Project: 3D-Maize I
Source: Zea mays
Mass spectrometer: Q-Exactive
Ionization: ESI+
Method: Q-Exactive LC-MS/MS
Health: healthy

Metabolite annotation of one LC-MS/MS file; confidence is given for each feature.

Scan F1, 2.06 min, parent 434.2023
81.0712	4
83.0497	16	C5H7O+
85.0290	14	C4H5O2+
121.0665	5
125.0598	5	C7H9O2+
127.0407	5
135.0441	10	C8H7O2+
145.0496	6	C6H9O4+
149.0598	4	C9H9O2+
149.0962	16	C10H13O+
153.0546	13	C8H9O3+
155.0703	18	C8H11O3+
159.0806	4	C11H11O+
161.0598	9	C10H9O2+
167.0727	15	C12H9N+•
175.1117	6	C12H15O+
177.0910	34	C11H13O2+
178.0945	5
179.0704	23	C10H11O3+
191.1067	30	C12H15O2+
192.1130	5
193.0860	43	C11H13O3+
194.0897	6
201.0943	5
208.0637	5
209.1174	13	C12H17O3+
219.1015	54	C13H15O3+
220.1086	9
237.0902	6
237.1121	100	C13H17O4+
238.1154	18
271.0598	5
272.0641	5
Ion C19H32NO10+, likely [M+NH4]+ of C19H28O10; structure open.

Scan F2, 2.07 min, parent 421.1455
137.0472	6
153.0545	7	C8H9O3+
181.0368	13	C8H7NO4+•
196.0604	65	C9H10NO4+
197.0638	8
224.0553	100	C10H10NO5+
225.0591	14
242.0658	17	C10H12NO6+
Composition C16H25N2O11+; not identified further. Class: Organooxygen compounds.

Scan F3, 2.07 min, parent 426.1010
169.0486	6
185.0421	100	C6H10NaO5+
186.0476	7
191.0554	20	C7H11O6+
203.0525	24	C6H12NaO6+
231.0477	45	C7H12NaO7+
426.1015	35	precursor
Ion C16H21NNaO11+, likely [M+Na]+ of C16H21NO11; structure open. Class: Organooxygen compounds.
Chance of each structure for C16H21NO11 [M+Na]+: COc1ccc2c(c1OC)OC(OC1OC(CO)C(O)C(O)C1O)C(=O)N2O (46%) | COc1ccc2c(c1)OC(O)(C1(O)C(O)OC(CO)C(O)C1O)C(=O)N2OC (5%) | COc1cc2c(cc1OC)N(O)C(=O)C(OC1OC(CO)C(O)C(O)C1O)O2 (in silico) (4%) | COc1c(CO)ccc2c1OC(OC1OC(CO)C(O)C(O)C1O)C(=O)N2O (4%) | none of these (41%)

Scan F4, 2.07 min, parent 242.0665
110.0366	7
123.0443	9	C7H7O2+
125.0598	10	C7H9O2+
136.0392	7	C7H6NO2+
137.0472	39	C7H7NO2+•
152.0707	5	C8H10NO2+
153.0419	7
153.0545	21	C8H9O3+
164.0343	7	C8H6NO3+
165.0419	4
166.0135	12	C7H4NO4+
168.0654	5	C8H10NO3+
179.0575	17	C9H9NO3+•
180.0294	6	C8H6NO4+
181.0369	39	C8H7NO4+•
182.0405	4
196.0604	93	C9H10NO4+
197.0639	12
224.0553	100	C10H10NO5+
225.0591	16
Composition C10H12NO6+; not identified further.

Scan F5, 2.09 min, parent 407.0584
117.0338	5	C8H5O+
145.0284	46	C9H5O2+
146.0317	5
177.0546	100	C10H9O3+
178.0583	13
199.0366	96	C10H8NaO3+
200.0401	14
231.0110	28	C6H8NaO8+
247.0577	4	C11H12NaO5+
Ion C16H16NaO11+, likely [M+Na]+ of C16H16O11; structure open.
Chance of each structure for C16H16O11 [M+Na]+: 2-Feruloylhydroxycitric acid, COc1cc(C=CC(=O)OC(C(=O)O)C(O)(CC(=O)O)C(=O)O)ccc1O (45%) | none of these (55%)

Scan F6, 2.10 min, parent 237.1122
79.0548	30	C6H7+
81.0705	36	C6H9+
83.0498	65	C5H7O+
97.0652	20	C6H9O+
105.0703	21	C8H9+
107.0496	30	C7H7O+
107.0869	12
109.0652	20	C7H9O+
121.0651	28	C8H9O+
121.1027	16
123.0821	12
125.0612	21
133.0648	29	C9H9O+
135.0440	44	C8H7O2+
135.0805	21	C9H11O+
145.1014	18	C11H13+
149.0614	15
149.0960	59	C10H13O+
153.0546	53	C8H9O3+
159.0803	21	C11H11O+
161.0596	45	C10H9O2+
163.0407	12
167.0702	25	C9H11O3+
173.0966	16	C12H13O+
175.1140	16
177.0547	20	C10H9O3+
177.0910	84	C11H13O2+
179.0701	62	C10H11O3+
191.1066	100	C12H15O2+
192.1102	16
193.0857	51	C11H13O3+
195.1044	15
209.1171	18	C12H17O3+
219.1015	97	C13H15O3+
220.1051	21
237.1119	61	precursor
Composition C13H17O4+; not identified further.

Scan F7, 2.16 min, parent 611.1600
85.0294	4	C4H5O2+
137.0247	7	C7H5O3+
209.0840	6
279.0543	6
287.0551	18	C15H11O6+
299.0236	4
299.0548	87	C16H11O6+
300.0581	17
311.0608	12	C10H15O11+
313.0762	6	C10H17O11+
323.0546	11	C18H11O6+
325.0695	18
327.0545	7
329.0655	43	C17H13O7+
330.0746	7
339.0528	7
339.0923	16	C12H19O11+
341.0696	4
345.0650	5
351.0548	5
353.0651	23	C19H13O7+
354.0755	8
367.0807	27	C20H15O7+
368.0904	9
369.0672	11	C12H17O13+
377.0717	8	C14H17O12+
383.0832	8	C13H19O13+
385.0980	6	C13H21O13+
395.0756	63
396.0789	19
413.0370	4	C16H13O13+
413.0866	100	C21H17O9+
414.0917	23
431.0972	38	C21H19O10+
432.0998	9
Composition C27H31O16+; not identified further. Class: Flavonoids.

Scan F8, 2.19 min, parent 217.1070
83.0498	16	C5H7O+
86.0606	7
87.0446	19	C4H7O2+
89.0602	13	C4H9O2+
101.0601	17	C5H9O2+
111.0444	56	C6H7O2+
112.0478	5
127.0755	5	C7H11O2+
129.0548	25	C6H9O3+
155.0703	100	C8H11O3+
156.0736	10
158.0812	32
172.0967	5
173.0809	93	C8H13O4+
174.0842	10
199.0963	10	C10H15O4+
217.1069	74	precursor
Composition C10H17O5+; not identified further.

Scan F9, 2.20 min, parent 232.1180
87.0446	100	C4H7O2+
88.0479	4
111.0443	6	C6H7O2+
155.0703	9	C8H11O3+
172.0968	54	C8H14NO3+
173.0807	13	C8H13O4+
173.0998	6
217.1070	27
Ion C10H18NO5+, likely [M+H]+ of C10H17NO5; structure open. Class: Carboxylic acids and derivatives.
Chance of each structure for C10H17NO5 [M+H]+: 2-[acetyl(2-acetyloxyethyl)amino]ethyl acetate, CC(=O)OCCN(CCOC(C)=O)C(C)=O (16%) | none of these (84%)

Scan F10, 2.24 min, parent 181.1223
83.0498	30	C5H7O+
95.0496	11	C6H7O+
97.0653	16	C6H9O+
113.9640	22
121.1014	8
125.0599	100	C7H9O2+
126.0632	9
131.9743	12
145.1012	7	C11H13+
159.9692	6
163.0390	12
163.1118	98	C11H15O+
164.1151	15
181.1223	42	precursor
Composition C11H17O2+; not identified further.

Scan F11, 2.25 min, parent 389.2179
81.0713	7
83.0505	5
85.0290	5	C4H5O2+
93.0704	8	C7H9+
95.0860	14	C7H11+
99.0809	8	C6H11O+
105.0340	5	C7H5O+
107.0494	5	C7H7O+
107.0859	22	C8H11+
109.0664	7
109.1015	10	C8H13+
119.0872	5
121.0651	14	C8H9O+
121.1014	21
123.0806	10	C8H11O+
125.0979	8
131.0858	7	C10H11+
133.1013	13	C10H13+
135.0806	12	C9H11O+
135.1187	5
149.0234	100	C8H5O3+
149.0962	43	C10H13O+
149.1345	15
150.0999	6
151.1118	13	C10H15O+
153.0911	6	C9H13O2+
155.0704	9	C8H11O3+
163.1481	30	C12H19+
164.1537	4
167.0340	12	C8H7O4+
173.1325	23	C13H17+
191.1431	58	C13H19O+
192.1493	9
209.1536	71	C13H21O2+
210.1569	13
227.1642	13	C13H23O3+
Ion C19H33O8+, likely [M+H]+ of C19H32O8; structure open.

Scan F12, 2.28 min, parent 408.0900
81.0711	1	C6H9+
85.0297	2
91.0555	1
95.0115	2	C3H4NaO2+
95.0868	2	C7H11+
103.9982	1	C2H2NO4+
107.0865	1	C8H11+
109.1027	5
113.0231	1	C5H5O3+
119.0864	1	C9H11+
121.1022	1
123.1183	1
127.0397	1	C6H7O3+
133.1026	2
135.1184	4
137.0976	1
158.9983	1
169.0484	1	C6H10NaO4+
175.1500	2
177.0571	2	C13H7N+•
185.0442	2	C8H9O5+
193.1618	4
199.0390	2	C12H7O3+
200.0342	3	C11H6NO3+
211.1728	6
212.1761	1
213.0398	1	C9H9O6+
218.0426	9	C9H9NNaO4+
233.0818	2	C13H13O4+
247.1324	1
379.0880	6	C15H18NNaO9+•
408.0903	100	precursor
Ion C16H19NNaO10+, likely [M+Na]+ of C16H19NO10; structure open. This ion alone may not settle the call.

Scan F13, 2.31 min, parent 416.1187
127.0392	5	C6H7O3+
149.0966	5	C10H13O+
178.0497	9	C9H8NO3+
180.0655	18	C9H10NO3+
193.0371	5
208.0604	100	C10H10NO4+
209.0639	15
209.1568	8
226.0709	6	C10H12NO5+
385.0998	5
Ion C17H22NO11+, likely [M+H]+ of C17H21NO11; structure open.
Chance of each structure for C17H21NO11 [M+H]+: COc1ccc2c(c1OC)OC(OC1OC(COC=O)C(O)C(O)C1O)C(=O)N2 (in silico) (16%) | none of these (84%)

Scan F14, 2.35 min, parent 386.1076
107.0859	4	C8H11+
150.0550	18	C8H8NO2+
163.0390	4	C9H7O3+
166.0499	4	C8H8NO3+
178.0499	100	C9H8NO3+
179.0534	12
196.0606	9	C9H10NO4+
207.1380	11	C13H19O2+
225.1484	5
Ion C16H20NO10+, likely [M+H]+ of C16H19NO10; structure open.

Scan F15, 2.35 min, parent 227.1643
79.0548	26	C6H7+
81.0705	45	C6H9+
83.0499	19	C5H7O+
83.0862	18	C6H11+
85.0654	21	C5H9O+
93.0704	39	C7H9+
95.0860	44	C7H11+
97.1016	33	C7H13+
105.0715	20
107.0859	100	C8H11+
109.0666	21
109.1028	43
111.0808	25	C7H11O+
119.0861	15	C9H11+
121.0651	17	C8H9O+
121.1013	49
123.1169	23	C9H15+
125.0963	50	C8H13O+
131.0874	20
133.1030	32
135.0805	36
135.1172	19	C10H15+
137.0961	17	C9H13O+
147.1190	31
149.0963	41	C10H13O+
149.1327	27	C11H17+
151.1120	28	C10H15O+
153.0932	16
163.1481	38	C12H19+
165.1278	18	C11H17O+
167.0728	18
173.1351	43
191.1071	15
191.1431	61	C13H19O+
209.1538	32	C13H21O2+
227.1641	25	precursor
Composition C13H23O3+; not identified further.

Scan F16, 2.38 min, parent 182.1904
83.0861	8	C6H11+
100.1125	14	C6H14N+
101.1157	1
113.9640	5
131.9743	3
141.9586	1
159.9692	1
182.1904	100	precursor
Composition C12H24N+; not identified further. Class: Organonitrogen compounds.

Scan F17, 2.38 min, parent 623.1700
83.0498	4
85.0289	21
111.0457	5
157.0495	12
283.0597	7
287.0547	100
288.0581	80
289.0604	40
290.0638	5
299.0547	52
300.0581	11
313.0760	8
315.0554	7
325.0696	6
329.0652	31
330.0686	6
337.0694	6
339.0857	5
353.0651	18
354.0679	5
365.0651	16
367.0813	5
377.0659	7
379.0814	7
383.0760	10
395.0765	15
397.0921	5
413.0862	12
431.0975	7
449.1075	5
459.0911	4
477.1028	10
Not annotated.

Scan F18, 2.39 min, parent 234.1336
111.0443	18	C6H7O2+
129.0547	8	C6H9O3+
155.0702	31	C8H11O3+
173.0808	47	C8H13O4+
174.0842	5
199.0964	7	C10H15O4+
217.1069	100	C10H17O5+
218.1103	14
Composition C10H20NO5+; not identified further.
